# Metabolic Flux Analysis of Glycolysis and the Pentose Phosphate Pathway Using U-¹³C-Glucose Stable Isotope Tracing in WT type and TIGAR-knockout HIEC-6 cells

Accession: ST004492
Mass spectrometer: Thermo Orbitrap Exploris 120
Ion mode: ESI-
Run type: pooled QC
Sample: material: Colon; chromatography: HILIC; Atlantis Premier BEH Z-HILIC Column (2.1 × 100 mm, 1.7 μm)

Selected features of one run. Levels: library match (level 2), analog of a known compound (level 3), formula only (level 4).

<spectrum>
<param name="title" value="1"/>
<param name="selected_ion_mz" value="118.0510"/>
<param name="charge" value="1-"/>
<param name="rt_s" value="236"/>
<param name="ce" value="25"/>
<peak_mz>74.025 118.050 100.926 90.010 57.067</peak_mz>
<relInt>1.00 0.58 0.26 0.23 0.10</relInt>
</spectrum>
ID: Ion C4H8NO3-, likely [M-H]- of C4H9NO3; structure open. (p = 0.95).
Annotated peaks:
  118.050: C4H8NO3- precursor
  74.025: C2H4NO2- (loss of C2H4O)
Possible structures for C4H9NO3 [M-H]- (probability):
  threonine, CC(O)C(N)C(=O)O, p=0.08
  O-methylserine, COCC(N)C(=O)O, p=0.05
  not listed, p=0.87

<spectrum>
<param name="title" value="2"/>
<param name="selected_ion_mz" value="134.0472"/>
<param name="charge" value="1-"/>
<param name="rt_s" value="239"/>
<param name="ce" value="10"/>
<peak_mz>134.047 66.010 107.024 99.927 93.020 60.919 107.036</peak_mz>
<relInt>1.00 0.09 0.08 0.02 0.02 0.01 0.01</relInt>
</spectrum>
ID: Ion formula C5H4N5-; adduct and structure open. (p = 1.00).
Annotated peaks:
  134.047: C5H4N5- precursor
  107.036: C4H3N4- (loss of HCN)

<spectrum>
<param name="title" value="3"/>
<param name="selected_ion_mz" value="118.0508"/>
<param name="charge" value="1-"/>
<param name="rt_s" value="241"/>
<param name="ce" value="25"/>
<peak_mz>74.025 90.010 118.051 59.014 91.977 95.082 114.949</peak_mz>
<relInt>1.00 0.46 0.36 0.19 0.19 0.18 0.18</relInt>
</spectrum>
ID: Ion C4H8NO3-, likely [M-H]- of C4H9NO3; structure open. (p = 0.99).
Annotated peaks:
  118.051: C4H8NO3- precursor
  74.025: C2H4NO2- (loss of C2H4O)
  59.014: C2H3O2- (loss of C2H5NO)
Possible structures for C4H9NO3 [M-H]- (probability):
  threonine, CC(O)C(N)C(=O)O, p=0.30
  .gamma.-Amino-.beta.-hydroxybutyric acid, NCC(O)CC(=O)O, p=0.08
  O-methylserine, COCC(N)C(=O)O, p=0.04
  not listed, p=0.58

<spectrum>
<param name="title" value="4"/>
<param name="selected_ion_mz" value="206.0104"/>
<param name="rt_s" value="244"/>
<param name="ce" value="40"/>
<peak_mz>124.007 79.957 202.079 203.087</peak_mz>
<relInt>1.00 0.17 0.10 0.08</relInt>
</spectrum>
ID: Unknown.

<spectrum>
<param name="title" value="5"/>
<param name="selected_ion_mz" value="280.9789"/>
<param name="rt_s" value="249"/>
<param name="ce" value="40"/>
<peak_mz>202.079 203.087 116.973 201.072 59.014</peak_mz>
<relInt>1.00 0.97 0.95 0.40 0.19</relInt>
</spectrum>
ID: Unknown.

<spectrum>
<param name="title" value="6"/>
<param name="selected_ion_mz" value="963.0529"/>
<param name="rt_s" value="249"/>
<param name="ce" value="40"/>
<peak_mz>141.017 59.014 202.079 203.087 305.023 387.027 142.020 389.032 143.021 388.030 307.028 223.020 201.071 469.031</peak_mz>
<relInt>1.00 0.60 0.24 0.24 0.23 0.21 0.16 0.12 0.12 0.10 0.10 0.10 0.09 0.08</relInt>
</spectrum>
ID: Unassigned.

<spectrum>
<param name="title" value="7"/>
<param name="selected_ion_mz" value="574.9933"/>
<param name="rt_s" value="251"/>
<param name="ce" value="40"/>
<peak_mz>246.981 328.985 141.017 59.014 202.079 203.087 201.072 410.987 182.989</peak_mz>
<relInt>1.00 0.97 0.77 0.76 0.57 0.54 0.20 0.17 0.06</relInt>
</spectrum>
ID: Unassigned.

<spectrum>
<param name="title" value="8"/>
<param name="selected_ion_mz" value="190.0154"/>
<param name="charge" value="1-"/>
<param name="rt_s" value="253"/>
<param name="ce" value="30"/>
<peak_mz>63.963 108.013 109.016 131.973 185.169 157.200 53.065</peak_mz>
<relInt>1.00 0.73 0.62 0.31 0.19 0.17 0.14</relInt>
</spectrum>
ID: No annotation.

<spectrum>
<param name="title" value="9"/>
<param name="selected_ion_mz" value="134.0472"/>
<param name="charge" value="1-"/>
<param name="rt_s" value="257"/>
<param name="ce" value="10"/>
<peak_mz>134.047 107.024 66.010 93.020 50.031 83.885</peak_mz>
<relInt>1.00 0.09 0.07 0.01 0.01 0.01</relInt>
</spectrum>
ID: Ion formula C5H4N5-; adduct and structure open. (p = 1.00)

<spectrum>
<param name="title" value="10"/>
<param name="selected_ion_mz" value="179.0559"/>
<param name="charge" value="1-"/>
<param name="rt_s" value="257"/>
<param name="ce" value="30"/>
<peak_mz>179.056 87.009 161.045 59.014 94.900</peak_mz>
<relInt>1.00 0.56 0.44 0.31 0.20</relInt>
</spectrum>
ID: Ion formula C6H11O6-; adduct and structure open. (p = 1.00).
Annotated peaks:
  179.056: C6H11O6- precursor
  161.045: C6H9O5- (loss of H2O)
  87.009: C3H3O3- (loss of C3H8O3)
  59.014: C2H3O2- (loss of C4H8O4)

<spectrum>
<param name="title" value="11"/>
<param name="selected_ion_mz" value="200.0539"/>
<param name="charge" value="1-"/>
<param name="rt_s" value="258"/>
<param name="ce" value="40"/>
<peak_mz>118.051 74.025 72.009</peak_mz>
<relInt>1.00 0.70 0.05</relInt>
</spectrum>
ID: Ion formula C6H11NNaO5-; adduct and structure open. This ion alone may not settle the call. (p = 0.92).
Annotated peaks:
  118.051: C4H8NO3- (loss of C2H3NaO2)
  74.025: C2H4NO2- (loss of C4H7NaO3)
  72.009: C2H2NO2- (loss of C4H9NaO3)

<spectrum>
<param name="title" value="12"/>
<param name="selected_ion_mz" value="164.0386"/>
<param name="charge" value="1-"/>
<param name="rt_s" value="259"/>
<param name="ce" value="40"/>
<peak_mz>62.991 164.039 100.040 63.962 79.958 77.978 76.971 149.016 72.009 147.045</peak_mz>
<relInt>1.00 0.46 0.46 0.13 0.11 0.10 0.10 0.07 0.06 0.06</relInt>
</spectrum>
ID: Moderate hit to Methionine sulfoxide, C(C[S+](C)[O-])C(N)C(=O)O; C5H11NO3S as [M-H]-. The formula is firmer than the structure.
Annotated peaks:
  164.039: C5H10NO3S- precursor
  100.040: C4H6NO2- (loss of CH4OS)
  76.971: CHO2S- (loss of C4H9NO)
  72.009: C2H2NO2- (loss of C3H8OS)
  62.991: CH3OS- (loss of C4H7NO2)

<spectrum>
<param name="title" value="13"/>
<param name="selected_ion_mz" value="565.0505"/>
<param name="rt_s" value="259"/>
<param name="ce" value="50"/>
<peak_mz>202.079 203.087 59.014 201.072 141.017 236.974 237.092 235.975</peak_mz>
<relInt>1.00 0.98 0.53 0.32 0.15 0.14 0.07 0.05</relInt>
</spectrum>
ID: No confident match or formula.

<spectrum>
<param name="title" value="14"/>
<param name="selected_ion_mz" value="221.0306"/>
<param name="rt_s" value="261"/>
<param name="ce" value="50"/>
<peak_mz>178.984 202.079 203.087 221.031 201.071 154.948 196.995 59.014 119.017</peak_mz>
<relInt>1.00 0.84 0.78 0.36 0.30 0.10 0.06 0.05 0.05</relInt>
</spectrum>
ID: No confident match or formula.

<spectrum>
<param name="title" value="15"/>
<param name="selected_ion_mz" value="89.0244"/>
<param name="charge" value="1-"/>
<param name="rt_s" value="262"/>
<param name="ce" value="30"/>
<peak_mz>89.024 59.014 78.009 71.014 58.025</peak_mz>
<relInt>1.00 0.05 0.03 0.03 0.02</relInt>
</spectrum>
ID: Ion formula C3H5O3-; adduct and structure open. Possibly formed in the source. (p = 0.99).
Annotated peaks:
  89.024: C3H5O3- precursor
  71.014: C3H3O2- (loss of H2O)
  59.014: C2H3O2- (loss of CH2O)

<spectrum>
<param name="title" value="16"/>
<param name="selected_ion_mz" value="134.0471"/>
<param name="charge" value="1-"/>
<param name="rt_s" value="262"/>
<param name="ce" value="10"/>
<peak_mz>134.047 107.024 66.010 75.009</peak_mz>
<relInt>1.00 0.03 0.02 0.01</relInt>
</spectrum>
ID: Ion formula C5H4N5-; adduct and structure open. (p = 1.00)

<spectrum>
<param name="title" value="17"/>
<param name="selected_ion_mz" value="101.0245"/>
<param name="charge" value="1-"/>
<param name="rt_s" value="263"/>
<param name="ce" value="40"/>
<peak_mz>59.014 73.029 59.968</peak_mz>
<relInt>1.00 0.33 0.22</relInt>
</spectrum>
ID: Ion formula C4H5O3-; adduct and structure open. Possibly formed in the source. (p = 1.00).
Annotated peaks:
  73.029: C3H5O2- (loss of CO)
  59.014: C2H3O2- (loss of C2H2O)

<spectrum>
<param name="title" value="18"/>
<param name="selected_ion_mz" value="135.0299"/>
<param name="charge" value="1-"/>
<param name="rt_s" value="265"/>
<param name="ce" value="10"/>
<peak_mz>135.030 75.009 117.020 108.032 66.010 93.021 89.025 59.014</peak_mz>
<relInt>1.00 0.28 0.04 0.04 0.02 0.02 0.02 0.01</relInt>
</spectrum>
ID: Ion formula C4H7O5-; adduct and structure open. (p = 0.97).
Annotated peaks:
  135.030: C4H7O5- precursor
  117.020: C4H5O4- (loss of H2O)
  89.025: C3H5O3- (loss of CH2O2)
  75.009: C2H3O3- (loss of C2H4O2)
  59.014: C2H3O2- (loss of C2H4O3)

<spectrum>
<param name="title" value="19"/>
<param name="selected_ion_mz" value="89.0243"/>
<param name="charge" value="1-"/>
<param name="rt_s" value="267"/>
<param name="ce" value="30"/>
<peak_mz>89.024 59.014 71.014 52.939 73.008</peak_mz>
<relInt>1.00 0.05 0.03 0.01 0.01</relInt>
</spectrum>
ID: Ion formula C3H5O3-; adduct and structure open. Possibly formed in the source. (p = 1.00).
Annotated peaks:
  89.024: C3H5O3- precursor
  71.014: C3H3O2- (loss of H2O)
  59.014: C2H3O2- (loss of CH2O)

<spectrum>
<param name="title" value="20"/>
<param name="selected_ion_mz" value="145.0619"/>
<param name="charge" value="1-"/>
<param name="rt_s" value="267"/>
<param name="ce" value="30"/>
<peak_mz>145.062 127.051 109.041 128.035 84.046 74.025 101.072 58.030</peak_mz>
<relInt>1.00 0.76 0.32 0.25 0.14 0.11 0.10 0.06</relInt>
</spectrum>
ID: C5H10N2O3, seen as [M-H]-. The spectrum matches Glutamine, NC(=O)CCC(N)C(=O)O (MSI level 2). Could also be Ala-gly (CC(N)C(=O)NCC(=O)O). Class: Organic acids and derivatives > Carboxylic acids and derivatives.
Annotated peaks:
  145.062: C5H9N2O3- precursor
  128.035: C5H6NO3- (loss of NH3)
  127.051: C5H7N2O2- (loss of H2O)
  109.041: C5H5N2O- (loss of 2 H2O)
  101.072: C4H9N2O- (loss of CO2)
  84.046: C4H6NO- (loss of CH3NO2)
  74.025: C2H4NO2- (loss of C3H5NO)

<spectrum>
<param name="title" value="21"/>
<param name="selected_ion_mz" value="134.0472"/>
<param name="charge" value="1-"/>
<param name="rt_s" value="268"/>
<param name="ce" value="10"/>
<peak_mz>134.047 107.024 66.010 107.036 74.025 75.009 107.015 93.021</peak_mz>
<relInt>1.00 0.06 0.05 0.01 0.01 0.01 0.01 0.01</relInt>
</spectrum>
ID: Ion formula C5H4N5-; adduct and structure open. (p = 1.00).
Annotated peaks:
  134.047: C5H4N5- precursor
  107.036: C4H3N4- (loss of HCN)

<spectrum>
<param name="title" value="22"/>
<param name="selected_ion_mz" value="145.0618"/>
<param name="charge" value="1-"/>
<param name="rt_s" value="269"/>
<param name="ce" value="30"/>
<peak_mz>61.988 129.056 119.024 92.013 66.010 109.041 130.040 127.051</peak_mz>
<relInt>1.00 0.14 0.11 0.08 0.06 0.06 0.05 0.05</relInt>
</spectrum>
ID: Ion formula C5H9N2O3-; adduct and structure open. (p = 1.00).
Annotated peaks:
  127.051: C5H7N2O2- (loss of H2O)
  109.041: C5H5N2O- (loss of 2 H2O)

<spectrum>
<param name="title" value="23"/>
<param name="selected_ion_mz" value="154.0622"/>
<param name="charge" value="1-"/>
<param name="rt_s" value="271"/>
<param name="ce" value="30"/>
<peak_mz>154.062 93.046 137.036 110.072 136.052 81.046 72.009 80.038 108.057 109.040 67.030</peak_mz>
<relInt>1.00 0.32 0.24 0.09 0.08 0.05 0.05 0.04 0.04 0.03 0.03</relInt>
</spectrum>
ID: histidine, C6H9N3O2, [M-H]-, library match (level 2). SMILES NC(Cc1cnc[nH]1)C(=O)O. Class: Organic acids and derivatives > Carboxylic acids and derivatives.
Annotated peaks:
  154.062: C6H8N3O2- precursor
  137.036: C6H5N2O2- (loss of NH3)
  136.052: C6H6N3O- (loss of H2O)
  110.072: C5H8N3- (loss of CO2)
  109.040: C5H5N2O- (loss of CH3NO)
  108.057: C5H6N3- (loss of CH2O2)
  93.046: C5H5N2- (loss of CH3NO2)
  81.046: C4H5N2- (piece *Cc1cnc[nH]1)
  80.038: C4H4N2-•
  72.009: C2H2NO2- (loss of C4H6N2)
  67.030: C3H3N2- (loss of C3H5NO2)

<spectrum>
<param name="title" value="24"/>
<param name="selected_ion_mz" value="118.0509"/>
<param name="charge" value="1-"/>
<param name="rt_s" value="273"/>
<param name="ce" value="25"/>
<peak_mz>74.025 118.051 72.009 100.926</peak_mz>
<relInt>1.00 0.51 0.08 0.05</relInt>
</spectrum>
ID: threonine, CC(O)C(N)C(=O)O; C4H9NO3, [M-H]-. No standard was run. Class: Carboxylic acids and derivatives. (p = 0.92).
Annotated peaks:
  118.051: C4H8NO3- precursor
  74.025: C2H4NO2- glycinate
  72.009: C2H2NO2- (loss of C2H6O)
Possible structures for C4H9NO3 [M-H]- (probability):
  threonine, CC(O)C(N)C(=O)O, p=0.92
  not listed, p=0.08

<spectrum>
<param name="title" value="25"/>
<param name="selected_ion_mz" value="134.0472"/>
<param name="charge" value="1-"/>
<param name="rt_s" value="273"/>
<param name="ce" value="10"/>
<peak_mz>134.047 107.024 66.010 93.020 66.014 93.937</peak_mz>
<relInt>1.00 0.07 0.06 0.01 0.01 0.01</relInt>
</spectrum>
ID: Ion formula C5H4N5-; adduct and structure open. (p = 1.00)

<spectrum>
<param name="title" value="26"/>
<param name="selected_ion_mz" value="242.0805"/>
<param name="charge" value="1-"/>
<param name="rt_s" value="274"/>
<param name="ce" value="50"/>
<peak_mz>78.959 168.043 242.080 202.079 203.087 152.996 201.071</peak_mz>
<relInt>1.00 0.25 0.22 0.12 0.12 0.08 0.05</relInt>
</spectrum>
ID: Ion formula C7H17NO6P-; adduct and structure open. (p = 1.00).
Annotated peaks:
  242.080: C7H17NO6P- precursor
  168.043: C4H11NO4P- (loss of C3H6O2)
  152.996: C3H6O5P- (loss of C4H11NO)
  78.959: O3P- (loss of C7H17NO3)

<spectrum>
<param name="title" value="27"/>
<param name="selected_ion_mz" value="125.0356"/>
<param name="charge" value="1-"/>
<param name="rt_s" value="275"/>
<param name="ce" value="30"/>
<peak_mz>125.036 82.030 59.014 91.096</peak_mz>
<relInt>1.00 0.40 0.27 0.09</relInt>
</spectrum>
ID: Ion C5H5N2O2-, likely [M-H]- of C5H6N2O2; structure open. (p = 0.94).
Annotated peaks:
  125.036: C5H5N2O2- precursor
  82.030: C4H4NO- (loss of HNCO)
  59.014: C2H3O2- (loss of C3H2N2)

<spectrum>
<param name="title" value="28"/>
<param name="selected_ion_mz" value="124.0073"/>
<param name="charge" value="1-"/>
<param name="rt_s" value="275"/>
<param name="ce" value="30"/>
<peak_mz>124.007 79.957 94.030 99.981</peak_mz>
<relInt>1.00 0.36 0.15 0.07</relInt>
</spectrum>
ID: Ion C2H6NO3S-, likely [M-H]- of C2H7NO3S; structure open. (p = 0.97).
Possible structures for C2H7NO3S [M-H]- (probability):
  Taurine, NCCS(=O)(=O)O, p=0.48
  N-hydroxyethanesulfonimidic acid, CCS(=O)(O)=NO, p=0.04
  dimethylsulfamic acid, CN(C)S(=O)(=O)O, p=0.03
  not listed, p=0.45

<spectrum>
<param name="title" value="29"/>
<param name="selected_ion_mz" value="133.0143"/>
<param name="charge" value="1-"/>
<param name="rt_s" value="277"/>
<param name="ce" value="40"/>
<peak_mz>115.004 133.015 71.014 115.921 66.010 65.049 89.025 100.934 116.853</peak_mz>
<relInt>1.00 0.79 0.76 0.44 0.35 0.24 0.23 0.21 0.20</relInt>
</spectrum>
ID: Ion formula C4H5O5-; adduct and structure open. (p = 1.00).
Annotated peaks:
  133.015: C4H5O5- precursor
  115.004: C4H3O4- (loss of H2O)
  89.025: C3H5O3- (loss of CO2)
  71.014: C3H3O2- (loss of CH2O3)

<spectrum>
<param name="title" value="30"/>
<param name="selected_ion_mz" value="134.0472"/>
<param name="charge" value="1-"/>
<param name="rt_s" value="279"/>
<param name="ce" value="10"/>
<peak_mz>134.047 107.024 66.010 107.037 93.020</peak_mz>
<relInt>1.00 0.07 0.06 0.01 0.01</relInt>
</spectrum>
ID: Ion formula C5H4N5-; adduct and structure open. (p = 1.00).
Annotated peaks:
  134.047: C5H4N5- precursor
  107.037: C4H3N4- (loss of HCN)

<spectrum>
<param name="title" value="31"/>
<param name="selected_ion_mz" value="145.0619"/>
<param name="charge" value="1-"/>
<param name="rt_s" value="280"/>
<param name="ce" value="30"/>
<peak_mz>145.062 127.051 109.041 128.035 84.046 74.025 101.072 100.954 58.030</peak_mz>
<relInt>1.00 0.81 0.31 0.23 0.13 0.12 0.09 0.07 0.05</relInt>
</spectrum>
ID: [M-H]-, C5H10N2O3, NC(=O)CCC(N)C(=O)O, Glutamine [level 2] Ambiguous: Ala-gly (CC(N)C(=O)NCC(=O)O) fits too. Compound class: Organic acids and derivatives / Carboxylic acids and derivatives.
Annotated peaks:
  145.062: C5H9N2O3- precursor
  128.035: C5H6NO3- (loss of NH3)
  127.051: C5H7N2O2- (loss of H2O)
  109.041: C5H5N2O- (loss of 2 H2O)
  101.072: C4H9N2O- (loss of CO2)
  84.046: C4H6NO- (loss of CH3NO2)
  74.025: C2H4NO2- (loss of C3H5NO)

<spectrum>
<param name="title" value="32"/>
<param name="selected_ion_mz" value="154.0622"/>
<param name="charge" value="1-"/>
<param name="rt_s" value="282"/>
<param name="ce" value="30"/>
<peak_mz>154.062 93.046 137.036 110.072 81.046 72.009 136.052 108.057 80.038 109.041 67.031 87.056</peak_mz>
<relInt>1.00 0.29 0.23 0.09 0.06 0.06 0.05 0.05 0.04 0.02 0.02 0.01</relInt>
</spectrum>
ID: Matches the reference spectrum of histidine. Formula C6H9N3O2, ion [M-H]-, structure NC(Cc1cnc[nH]1)C(=O)O.
Annotated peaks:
  154.062: C6H8N3O2- precursor
  137.036: C6H5N2O2- (loss of NH3)
  136.052: C6H6N3O- (loss of H2O)
  110.072: C5H8N3- (loss of CO2)
  109.041: C5H5N2O- (loss of CH3NO)
  108.057: C5H6N3- (loss of CH2O2)
  93.046: C5H5N2- (loss of CH3NO2)
  81.046: C4H5N2- (piece *Cc1cnc[nH]1)
  80.038: C4H4N2-•
  72.009: C2H2NO2- (loss of C4H6N2)
  67.031: C3H3N2- (loss of C3H5NO2)

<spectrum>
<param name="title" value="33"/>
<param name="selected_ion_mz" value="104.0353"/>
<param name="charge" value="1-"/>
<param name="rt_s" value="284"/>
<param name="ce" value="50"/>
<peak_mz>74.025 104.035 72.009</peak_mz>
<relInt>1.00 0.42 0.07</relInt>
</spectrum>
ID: SERINE, NC(CO)C(=O)O; C3H7NO3, [M-H]-. No standard was run. Class: Carboxylic acids and derivatives. (p = 0.91).
Annotated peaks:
  104.035: C3H6NO3- precursor
  74.025: C2H4NO2- glycinate
  72.009: C2H2NO2- (loss of CH4O)
Possible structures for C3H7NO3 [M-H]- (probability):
  SERINE, NC(CO)C(=O)O, p=0.91
  not listed, p=0.09
